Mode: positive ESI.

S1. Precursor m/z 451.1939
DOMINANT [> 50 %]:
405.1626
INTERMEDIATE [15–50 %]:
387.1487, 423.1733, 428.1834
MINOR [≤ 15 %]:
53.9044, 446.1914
No annotation. tR 6.1 min.

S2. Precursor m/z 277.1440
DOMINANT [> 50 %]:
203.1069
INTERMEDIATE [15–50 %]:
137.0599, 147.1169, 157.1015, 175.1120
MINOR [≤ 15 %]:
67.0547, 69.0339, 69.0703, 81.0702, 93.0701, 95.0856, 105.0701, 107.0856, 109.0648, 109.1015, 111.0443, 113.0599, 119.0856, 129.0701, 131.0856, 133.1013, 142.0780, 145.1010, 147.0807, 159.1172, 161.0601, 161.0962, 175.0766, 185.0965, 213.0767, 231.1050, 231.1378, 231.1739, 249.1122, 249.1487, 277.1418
Ion formula C16H21O4+; adduct and structure open. tR 5.8 min.
Assigned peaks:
  m/z 277.1418 C16H21O4+ (precursor)
  m/z 249.1487 C15H21O3+ (CO lost)
  m/z 231.1378 C15H19O2+ (CH2O2 lost)
  m/z 203.1069 C13H15O2+ (C3H6O2 lost)
  m/z 185.0965 C13H13O+ (C3H8O3 lost)
  m/z 175.1120 C12H15O+ (C4H6O3 lost)
  m/z 175.0766 C11H11O2+ (C5H10O2 lost)
  m/z 161.0962 C11H13O+ (C5H8O3 lost)
  m/z 159.1172 C12H15+ (C4H6O4 lost)
  m/z 157.1015 C12H13+ (C4H8O4 lost)
  m/z 147.1169 C11H15+ (C5H6O4 lost)
  m/z 145.1010 C11H13+ (C5H8O4 lost)
  m/z 137.0599 C8H9O2+ (C8H12O2 lost)
  m/z 133.1013 C10H13+ (C6H8O4 lost)
  m/z 131.0856 C10H11+ (C6H10O4 lost)
  m/z 119.0856 C9H11+ (C7H10O4 lost)
  m/z 111.0443 C6H7O2+ (C10H14O2 lost)
  m/z 105.0701 C8H9+ (C8H12O4 lost)
  m/z 81.0702 C6H9+ (C10H12O4 lost)
  m/z 69.0339 C4H5O+

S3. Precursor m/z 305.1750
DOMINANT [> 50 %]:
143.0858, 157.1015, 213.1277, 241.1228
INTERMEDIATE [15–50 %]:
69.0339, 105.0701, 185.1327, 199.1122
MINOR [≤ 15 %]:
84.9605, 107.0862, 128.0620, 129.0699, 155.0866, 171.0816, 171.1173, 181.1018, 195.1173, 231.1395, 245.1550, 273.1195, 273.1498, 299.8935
Ion formula C18H25O4+; adduct and structure open. tR 6.1 min.
Assigned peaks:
  m/z 273.1498 C17H21O3+ (CH4O lost)
  m/z 245.1550 C16H21O2+ (C2H4O2 lost)
  m/z 241.1228 C16H17O2+ (C2H8O2 lost)
  m/z 213.1277 C15H17O+ (C3H8O3 lost)
  m/z 199.1122 C14H15O+ (C4H10O3 lost)
  m/z 195.1173 C15H15+ (C3H10O4 lost)
  m/z 185.1327 C14H17+ (C4H8O4 lost)
  m/z 171.1173 C13H15+ (C5H10O4 lost)
  m/z 171.0816 C12H11O+ (C6H14O3 lost)
  m/z 157.1015 C12H13+ (C6H12O4 lost)
  m/z 155.0866 C12H11+ (C6H14O4 lost)
  m/z 143.0858 C11H11+ (C7H14O4 lost)
  m/z 105.0701 C8H9+
  m/z 69.0339 C4H5O+

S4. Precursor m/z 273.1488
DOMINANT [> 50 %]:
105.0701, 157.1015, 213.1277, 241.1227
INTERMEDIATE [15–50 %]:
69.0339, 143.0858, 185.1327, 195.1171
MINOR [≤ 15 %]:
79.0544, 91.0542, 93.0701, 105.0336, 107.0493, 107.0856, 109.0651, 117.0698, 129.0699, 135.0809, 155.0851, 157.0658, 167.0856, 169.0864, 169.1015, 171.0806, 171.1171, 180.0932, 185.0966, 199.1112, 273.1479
Ion formula C17H21O3+; adduct and structure open. tR 6.1 min.
Assigned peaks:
  m/z 273.1479 C17H21O3+ (precursor)
  m/z 241.1227 C16H17O2+ (CH4O lost)
  m/z 213.1277 C15H17O+ (C2H4O2 lost)
  m/z 195.1171 C15H15+ (C2H6O3 lost)
  m/z 185.1327 C14H17+ (C3H4O3 lost)
  m/z 171.1171 C13H15+ (C4H6O3 lost)
  m/z 171.0806 C12H11O+ (C5H10O2 lost)
  m/z 157.1015 C12H13+ (C5H8O3 lost)
  m/z 143.0858 C11H11+ (C6H10O3 lost)
  m/z 135.0809 C9H11O+ (C8H10O2 lost)
  m/z 129.0699 C10H9+ (C7H12O3 lost)
  m/z 109.0651 C7H9O+ (C10H12O2 lost)
  m/z 107.0856 C8H11+ (C9H10O3 lost)
  m/z 105.0701 C8H9+ (C9H12O3 lost)
  m/z 91.0542 C7H7+ (C10H14O3 lost)
  m/z 69.0339 C4H5O+

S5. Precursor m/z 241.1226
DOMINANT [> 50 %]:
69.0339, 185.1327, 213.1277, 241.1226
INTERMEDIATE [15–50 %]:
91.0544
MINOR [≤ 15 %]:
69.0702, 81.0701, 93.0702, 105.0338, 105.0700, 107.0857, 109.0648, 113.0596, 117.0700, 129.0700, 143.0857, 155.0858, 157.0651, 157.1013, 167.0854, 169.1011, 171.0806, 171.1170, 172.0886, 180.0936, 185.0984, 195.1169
Ion formula C16H17O2+; adduct and structure open. tR 6.1 min.
Assigned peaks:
  m/z 241.1226 C16H17O2+ (precursor)
  m/z 213.1277 C15H17O+ (CO lost)
  m/z 195.1169 C15H15+ (CH2O2 lost)
  m/z 185.1327 C14H17+ (C2O2 lost)
  m/z 171.1170 C13H15+ (C3H2O2 lost)
  m/z 171.0806 C12H11O+ (C4H6O lost)
  m/z 157.1013 C12H13+ (C4H4O2 lost)
  m/z 143.0857 C11H11+ (C5H6O2 lost)
  m/z 129.0700 C10H9+ (C6H8O2 lost)
  m/z 107.0857 C8H11+ (C8H6O2 lost)
  m/z 105.0700 C8H9+ (C8H8O2 lost)
  m/z 91.0544 C7H7+ (C9H10O2 lost)
  m/z 69.0339 C4H5O+ (C12H12O lost)

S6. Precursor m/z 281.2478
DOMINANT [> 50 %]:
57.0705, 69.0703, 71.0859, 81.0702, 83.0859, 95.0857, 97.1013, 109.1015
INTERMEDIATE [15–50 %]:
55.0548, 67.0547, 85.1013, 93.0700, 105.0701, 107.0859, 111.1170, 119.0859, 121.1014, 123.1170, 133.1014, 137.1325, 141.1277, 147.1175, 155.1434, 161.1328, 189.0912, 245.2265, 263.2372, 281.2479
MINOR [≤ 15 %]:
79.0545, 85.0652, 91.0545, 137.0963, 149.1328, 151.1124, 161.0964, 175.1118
Ion formula C18H33O2+; adduct and structure open. tR 6.0 min.
Assigned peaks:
  m/z 281.2479 C18H33O2+ (precursor)
  m/z 263.2372 C18H31O+ (H2O lost)
  m/z 245.2265 C18H29+ (2 H2O lost)
  m/z 155.1434 C10H19O+ (C8H14O lost)
  m/z 151.1124 C10H15O+ (C8H18O lost)
  m/z 149.1328 C11H17+ (C7H16O2 lost)
  m/z 147.1175 C11H15+ (C7H18O2 lost)
  m/z 141.1277 C9H17O+ (C9H16O lost)
  m/z 137.1325 C10H17+ (C8H16O2 lost)
  m/z 137.0963 C9H13O+ (C9H20O lost)
  m/z 133.1014 C10H13+ (C8H20O2 lost)
  m/z 123.1170 C9H15+ (C9H18O2 lost)
  m/z 121.1014 C9H13+ (C9H20O2 lost)
  m/z 119.0859 C9H11+ (C9H22O2 lost)
  m/z 111.1170 C8H15+ (C10H18O2 lost)
  m/z 109.1015 C8H13+ (C10H20O2 lost)
  m/z 107.0859 C8H11+ (C10H22O2 lost)
  m/z 105.0701 C8H9+ (C10H24O2 lost)
  m/z 97.1013 C7H13+ (C11H20O2 lost)
  m/z 95.0857 C7H11+ (C11H22O2 lost)
  m/z 93.0700 C7H9+ (C11H24O2 lost)
  m/z 91.0545 C7H7+ (C11H26O2 lost)
  m/z 85.1013 C6H13+ (C12H20O2 lost)
  m/z 85.0652 C5H9O+ (C13H24O lost)
  m/z 83.0859 C6H11+ (C12H22O2 lost)
  m/z 81.0702 C6H9+
  m/z 79.0545 C6H7+
  m/z 71.0859 C5H11+
  m/z 69.0703 C5H9+
  m/z 67.0547 C5H7+
  m/z 57.0705 C4H9+
  m/z 55.0548 C4H7+
Ranked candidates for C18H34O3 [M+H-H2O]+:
  30% 10-Oxooctadecanoic acid, CCCCCCCCC(=O)CCCCCCCCC(=O)O
  3% FA 18:1+1O, CCCCCCCCC1OC1CCCCCCCC(=O)O
  67% other

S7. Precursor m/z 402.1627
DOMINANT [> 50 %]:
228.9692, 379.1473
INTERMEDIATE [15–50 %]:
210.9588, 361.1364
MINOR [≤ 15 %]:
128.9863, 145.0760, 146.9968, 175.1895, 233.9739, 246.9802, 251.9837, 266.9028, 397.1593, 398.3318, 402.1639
Unknown. tR 6.0 min.

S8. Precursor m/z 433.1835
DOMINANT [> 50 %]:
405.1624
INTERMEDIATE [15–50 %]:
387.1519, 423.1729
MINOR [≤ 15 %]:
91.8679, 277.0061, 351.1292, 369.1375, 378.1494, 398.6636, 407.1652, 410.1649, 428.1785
Unassigned. tR 6.1 min.

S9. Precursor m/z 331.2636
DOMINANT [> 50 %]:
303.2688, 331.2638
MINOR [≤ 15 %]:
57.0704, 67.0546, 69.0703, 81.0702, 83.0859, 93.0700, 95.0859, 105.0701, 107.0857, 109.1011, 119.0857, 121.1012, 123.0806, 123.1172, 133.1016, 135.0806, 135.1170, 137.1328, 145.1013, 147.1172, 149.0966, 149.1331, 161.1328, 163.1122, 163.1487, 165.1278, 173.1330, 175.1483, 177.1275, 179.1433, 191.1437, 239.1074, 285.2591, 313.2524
Ion formula C22H35O2+; adduct and structure open. tR 6.0 min.
Assigned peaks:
  m/z 331.2638 C22H35O2+ (precursor)
  m/z 313.2524 C22H33O+ (H2O lost)
  m/z 303.2688 C21H35O+ (CO lost)
  m/z 285.2591 C21H33+ (CH2O2 lost)
  m/z 191.1437 C13H19O+ (C9H16O lost)
  m/z 179.1433 C12H19O+ (C10H16O lost)
  m/z 177.1275 C12H17O+ (C10H18O lost)
  m/z 175.1483 C13H19+ (C9H16O2 lost)
  m/z 173.1330 C13H17+ (C9H18O2 lost)
  m/z 165.1278 C11H17O+ (C11H18O lost)
  m/z 163.1487 C12H19+ (C10H16O2 lost)
  m/z 163.1122 C11H15O+ (C11H20O lost)
  m/z 161.1328 C12H17+ (C10H18O2 lost)
  m/z 149.1331 C11H17+ (C11H18O2 lost)
  m/z 149.0966 C10H13O+ (C12H22O lost)
  m/z 147.1172 C11H15+ (C11H20O2 lost)
  m/z 145.1013 C11H13+ (C11H22O2 lost)
  m/z 137.1328 C10H17+ (C12H18O2 lost)
  m/z 135.1170 C10H15+ (C12H20O2 lost)
  m/z 135.0806 C9H11O+ (C13H24O lost)
  m/z 133.1016 C10H13+ (C12H22O2 lost)
  m/z 123.1172 C9H15+
  m/z 123.0806 C8H11O+
  m/z 121.1012 C9H13+
  m/z 119.0857 C9H11+
  m/z 109.1011 C8H13+
  m/z 107.0857 C8H11+
  m/z 105.0701 C8H9+
  m/z 95.0859 C7H11+
  m/z 93.0700 C7H9+
  m/z 83.0859 C6H11+
  m/z 81.0702 C6H9+
  m/z 69.0703 C5H9+
  m/z 67.0546 C5H7+
  m/z 57.0704 C4H9+

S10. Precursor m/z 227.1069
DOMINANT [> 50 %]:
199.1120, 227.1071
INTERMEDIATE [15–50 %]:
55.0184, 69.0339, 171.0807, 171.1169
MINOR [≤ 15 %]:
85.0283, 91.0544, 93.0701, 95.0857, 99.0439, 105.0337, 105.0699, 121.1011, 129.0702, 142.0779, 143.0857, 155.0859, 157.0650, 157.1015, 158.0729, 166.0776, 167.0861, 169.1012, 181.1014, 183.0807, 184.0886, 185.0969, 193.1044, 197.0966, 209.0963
Ion formula C15H15O2+; adduct and structure open. tR 6.3 min.
Assigned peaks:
  m/z 227.1071 C15H15O2+ (precursor)
  m/z 209.0963 C15H13O+ (H2O lost)
  m/z 199.1120 C14H15O+ (CO lost)
  m/z 197.0966 C14H13O+ (CH2O lost)
  m/z 185.0969 C13H13O+ (C2H2O lost)
  m/z 183.0807 C13H11O+ (C2H4O lost)
  m/z 181.1014 C14H13+ (CH2O2 lost)
  m/z 171.1169 C13H15+ (C2O2 lost)
  m/z 171.0807 C12H11O+ (C3H4O lost)
  m/z 167.0861 C13H11+ (C2H4O2 lost)
  m/z 158.0729 C11H10O+•
  m/z 157.1015 C12H13+ (C3H2O2 lost)
  m/z 157.0650 C11H9O+ (C4H6O lost)
  m/z 143.0857 C11H11+ (C4H4O2 lost)
  m/z 129.0702 C10H9+ (C5H6O2 lost)
  m/z 91.0544 C7H7+ (C8H8O2 lost)
  m/z 69.0339 C4H5O+ (C11H10O lost)
  m/z 55.0184 C3H3O+ (C12H12O lost)

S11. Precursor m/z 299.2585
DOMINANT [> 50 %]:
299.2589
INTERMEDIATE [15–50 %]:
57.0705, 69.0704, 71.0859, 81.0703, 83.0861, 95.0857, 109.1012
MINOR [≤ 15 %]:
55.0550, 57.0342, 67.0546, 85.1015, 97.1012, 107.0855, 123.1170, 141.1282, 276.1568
Ion formula C18H35O3+; adduct and structure open. Likely class: Glycerolipids. tR 6.0 min.
Assigned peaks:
  m/z 299.2589 C18H35O3+ (precursor)
  m/z 141.1282 C9H17O+ (C9H18O2 lost)
  m/z 123.1170 C9H15+ (C9H20O3 lost)
  m/z 109.1012 C8H13+ (C10H22O3 lost)
  m/z 107.0855 C8H11+ (C10H24O3 lost)
  m/z 97.1012 C7H13+
  m/z 95.0857 C7H11+
  m/z 85.1015 C6H13+
  m/z 83.0861 C6H11+
  m/z 81.0703 C6H9+
  m/z 71.0859 C5H11+
  m/z 69.0704 C5H9+
  m/z 67.0546 C5H7+
  m/z 57.0705 C4H9+
  m/z 57.0342 C3H5O+
  m/z 55.0550 C4H7+

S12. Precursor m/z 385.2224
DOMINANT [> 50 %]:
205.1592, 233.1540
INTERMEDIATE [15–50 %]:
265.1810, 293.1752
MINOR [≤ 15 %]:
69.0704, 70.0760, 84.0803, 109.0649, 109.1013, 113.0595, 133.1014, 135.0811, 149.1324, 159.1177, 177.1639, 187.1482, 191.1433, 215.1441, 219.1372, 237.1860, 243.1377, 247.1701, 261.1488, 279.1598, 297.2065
C20H33O7+; most likely C20H32O7 as [M+H]+. No structure assigned. tR 6.1 min.
Assigned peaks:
  m/z 297.2065 C17H29O4+ (C3H4O3 lost)
  m/z 293.1752 C17H25O4+ (C3H8O3 lost)
  m/z 265.1810 C16H25O3+ (C4H8O4 lost)
  m/z 247.1701 C16H23O2+ (C4H10O5 lost)
  m/z 237.1860 C15H25O2+ (C5H8O5 lost)
  m/z 233.1540 C15H21O2+ (C5H12O5 lost)
  m/z 205.1592 C14H21O+ (C6H12O6 lost)
  m/z 191.1433 C13H19O+ (C7H14O6 lost)
  m/z 187.1482 C14H19+ (C6H14O7 lost)
  m/z 177.1639 C13H21+
  m/z 149.1324 C11H17+
  m/z 135.0811 C9H11O+

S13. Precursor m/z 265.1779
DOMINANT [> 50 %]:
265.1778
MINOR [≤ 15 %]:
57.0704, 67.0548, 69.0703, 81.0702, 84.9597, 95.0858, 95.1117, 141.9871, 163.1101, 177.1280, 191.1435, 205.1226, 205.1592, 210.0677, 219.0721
Ion formula C14H26NaO3+; adduct and structure open. Another ion of the same compound would help confirm this. tR 6.2 min.
Assigned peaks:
  m/z 265.1778 C14H26NaO3+ (precursor)
  m/z 205.1592 C14H21O+ (H5NaO2 lost)
  m/z 191.1435 C13H19O+ (CH7NaO2 lost)
  m/z 177.1280 C12H17O+ (C2H9NaO2 lost)
  m/z 163.1101 C9H16NaO+ (C5H10O2 lost)
  m/z 95.0858 C7H11+ (C7H15NaO3 lost)
  m/z 81.0702 C6H9+ (C8H17NaO3 lost)
  m/z 69.0703 C5H9+ (C9H17NaO3 lost)
  m/z 67.0548 C5H7+ (C9H19NaO3 lost)
  m/z 57.0704 C4H9+

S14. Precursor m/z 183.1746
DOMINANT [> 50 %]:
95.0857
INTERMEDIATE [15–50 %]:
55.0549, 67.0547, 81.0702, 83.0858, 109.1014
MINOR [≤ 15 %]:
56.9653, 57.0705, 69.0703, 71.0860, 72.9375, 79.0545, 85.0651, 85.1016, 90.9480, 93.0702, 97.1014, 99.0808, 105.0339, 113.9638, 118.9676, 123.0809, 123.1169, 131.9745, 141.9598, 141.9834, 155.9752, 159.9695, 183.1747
Ion formula C12H23O+; adduct and structure open. tR 6.2 min.
Assigned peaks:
  m/z 183.1747 C12H23O+ (precursor)
  m/z 123.1169 C9H15+ (C3H8O lost)
  m/z 109.1014 C8H13+ (C4H10O lost)
  m/z 97.1014 C7H13+ (C5H10O lost)
  m/z 95.0857 C7H11+ (C5H12O lost)
  m/z 85.0651 C5H9O+ (C7H14 lost)
  m/z 83.0858 C6H11+ (C6H12O lost)
  m/z 81.0702 C6H9+ (C6H14O lost)
  m/z 69.0703 C5H9+ (C7H14O lost)
  m/z 67.0547 C5H7+ (C7H16O lost)
  m/z 55.0549 C4H7+ (C8H16O lost)
Ranked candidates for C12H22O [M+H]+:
  5% dodec-6-en-2-one, CCCCCC=CCCCC(C)=O
  95% other

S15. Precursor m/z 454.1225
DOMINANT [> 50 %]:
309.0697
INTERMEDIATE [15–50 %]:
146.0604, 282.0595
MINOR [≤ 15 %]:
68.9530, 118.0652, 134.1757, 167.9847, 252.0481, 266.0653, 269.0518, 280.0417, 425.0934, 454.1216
Unknown. tR 5.8 min.

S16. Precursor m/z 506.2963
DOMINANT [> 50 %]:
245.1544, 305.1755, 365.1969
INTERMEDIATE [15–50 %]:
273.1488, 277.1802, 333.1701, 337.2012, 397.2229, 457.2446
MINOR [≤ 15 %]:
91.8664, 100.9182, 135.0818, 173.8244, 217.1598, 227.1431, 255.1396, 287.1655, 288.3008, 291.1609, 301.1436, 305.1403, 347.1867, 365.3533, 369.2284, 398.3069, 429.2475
Unknown. tR 5.9 min.

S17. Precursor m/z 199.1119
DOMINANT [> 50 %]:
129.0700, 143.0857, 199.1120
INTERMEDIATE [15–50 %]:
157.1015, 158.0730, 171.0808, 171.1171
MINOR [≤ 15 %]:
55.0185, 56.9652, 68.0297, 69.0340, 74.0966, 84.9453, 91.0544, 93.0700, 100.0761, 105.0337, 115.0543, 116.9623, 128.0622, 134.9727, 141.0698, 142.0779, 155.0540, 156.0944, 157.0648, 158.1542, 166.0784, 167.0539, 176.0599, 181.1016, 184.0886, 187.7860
Ion formula C14H15O+; adduct and structure open. tR 6.3 min.
Assigned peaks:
  m/z 199.1120 C14H15O+ (precursor)
  m/z 181.1016 C14H13+ (H2O lost)
  m/z 171.1171 C13H15+ (CO lost)
  m/z 171.0808 C12H11O+ (C2H4 lost)
  m/z 158.0730 C11H10O+•
  m/z 157.1015 C12H13+ (C2H2O lost)
  m/z 157.0648 C11H9O+ (C3H6 lost)
  m/z 143.0857 C11H11+ (C3H4O lost)
  m/z 129.0700 C10H9+ (C4H6O lost)
  m/z 91.0544 C7H7+ (C7H8O lost)

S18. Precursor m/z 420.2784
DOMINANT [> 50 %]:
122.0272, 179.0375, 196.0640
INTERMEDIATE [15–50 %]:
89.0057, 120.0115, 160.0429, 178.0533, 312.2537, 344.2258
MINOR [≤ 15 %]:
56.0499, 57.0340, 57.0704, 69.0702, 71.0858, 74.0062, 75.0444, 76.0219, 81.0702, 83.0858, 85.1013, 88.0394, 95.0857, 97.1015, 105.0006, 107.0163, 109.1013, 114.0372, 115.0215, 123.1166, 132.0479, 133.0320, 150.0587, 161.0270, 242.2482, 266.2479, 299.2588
C21H42NO5S+; most likely C21H41NO5S as [M+H]+. No structure assigned. tR 6.3 min.
Assigned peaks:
  m/z 344.2258 C18H34NO3S+ (C3H8O2 lost)
  m/z 312.2537 C18H34NO3+ (C3H8O2S lost)
  m/z 299.2588 C18H35O3+ (C3H7NO2S lost)
  m/z 266.2479 C17H32NO+ (C4H10O4S lost)
  m/z 242.2482 C15H32NO+ (C6H10O4S lost)
  m/z 196.0640 C6H14NO4S+
  m/z 179.0375 C6H11O4S+
  m/z 178.0533 C6H12NO3S+
  m/z 161.0270 C6H9O3S+
  m/z 160.0429 C6H10NO2S+
  m/z 150.0587 C5H12NO2S+
  m/z 133.0320 C5H9O2S+
  m/z 132.0479 C5H10NOS+
  m/z 123.1166 C9H15+
  m/z 122.0272 C3H8NO2S+
  m/z 120.0115 C3H6NO2S+
  m/z 114.0372 C5H8NS+
  m/z 109.1013 C8H13+
  m/z 107.0163 C3H7O2S+
  m/z 95.0857 C7H11+
  m/z 89.0057 C3H5OS+
  m/z 83.0858 C6H11+
  m/z 81.0702 C6H9+
  m/z 76.0219 C2H6NS+
  m/z 74.0062 C2H4NS+
  m/z 71.0858 C5H11+
  m/z 69.0702 C5H9+
  m/z 57.0704 C4H9+
  m/z 57.0340 C3H5O+
Ranked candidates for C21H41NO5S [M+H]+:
  23% CCCCCCCCCCCCCCC(=O)NC(CSCC(O)CO)C(=O)O (in silico)
  77% other

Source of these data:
Organism listed for the study: Bacteria
MS platform: Q Exactive
This injection: treatment: iron added; strain: JB182
Title: Cheese culture extracts 20190516
